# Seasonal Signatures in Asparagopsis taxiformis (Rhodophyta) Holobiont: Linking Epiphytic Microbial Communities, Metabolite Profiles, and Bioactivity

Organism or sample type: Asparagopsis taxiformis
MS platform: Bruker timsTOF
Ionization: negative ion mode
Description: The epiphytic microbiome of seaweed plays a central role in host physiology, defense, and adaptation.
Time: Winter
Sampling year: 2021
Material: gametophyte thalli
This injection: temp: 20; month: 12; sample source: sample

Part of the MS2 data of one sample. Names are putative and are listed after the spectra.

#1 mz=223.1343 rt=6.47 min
166.064:100[C9H10O3-•] 195.138:35[C12H19O2- (loss of CO)] 151.041:19[C8H7O3- (loss of C5H12)] 223.133:13[C13H19O3- (precursor)] 196.144:9 167.066:6 167.072:5[C9H11O3- (loss of C4H8)] 179.107:5[C11H15O2- (loss of C2H4O)]
#2 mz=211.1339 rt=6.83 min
109.066:100[C7H9O- (loss of C5H10O2)] 154.063:91[C8H10O3-•] 167.144:70[C11H19O- (loss of CO2)] 111.082:45[C7H11O- (loss of C5H8O2)] 168.147:36 165.128:34[C11H17O- (loss of CH2O2)] 139.038:28
#3 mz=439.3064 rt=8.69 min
395.317:100[C24H43O4- (loss of CO2)] 125.025:31[C6H5O3-] 396.319:24 397.328:10 439.313:10
#4 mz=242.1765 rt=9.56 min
225.149:100[C13H21O3- (loss of NH3)] 242.177:46[C13H24NO3- (precursor)] 181.160:25[C12H21O- (loss of CH3NO2)] 224.165:22[C13H22NO2- (loss of H2O)] 226.153:12 196.008:6 198.186:5[C12H24NO- (loss of CO2)]
#5 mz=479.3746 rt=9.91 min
165.092:100[C10H13O2-] 137.097:21[C9H13O-] 209.082:11[C11H13O4-] 166.095:9 479.373:8[C29H51O5- (precursor)] 281.236:8 389.256:7 435.385:6[C28H51O3- (loss of CO2)] 269.282:6 157.023:5
#6 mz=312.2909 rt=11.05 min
312.291:100[C19H38NO2- (precursor)] 264.270:62[C18H34N- (loss of CH4O2)] 266.286:28[C18H36N- (loss of CH2O2)] 267.288:14

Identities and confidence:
1 (223.1343): C13H19O3-; most likely C13H20O3 as [M-H]-. No structure assigned.
2 (211.1339): The ion is C12H19O3-.
3 (439.3064): The ion is C25H43O6-.
Chance of each structure for C25H44O6 [M-H]-: CCCCCCCCCCCC(CC1OC(=O)C1CCCCCC)OC(=O)CC(=O)O, p=10% | CCCCCCCCCCCC(CC1OC(=O)C1CCCCCC)C(C(=O)O)C(=O)O, p=5% | none of these, p=85%
4 (242.1765): C13H24NO3-; most likely C13H25NO3 as [M-H]-. No structure assigned. Class: Fatty Acyls.
Chance of each structure for C13H25NO3 [M-H]-: 13-amino-13-oxotridecanoic acid, NC(=O)CCCCCCCCCCCC(=O)O (in silico), p=18% | none of these, p=82%
5 (479.3746): C29H51O5-; most likely C29H52O5 as [M-H]-. No structure assigned.
6 (312.2909): The ion is C19H38NO2-.
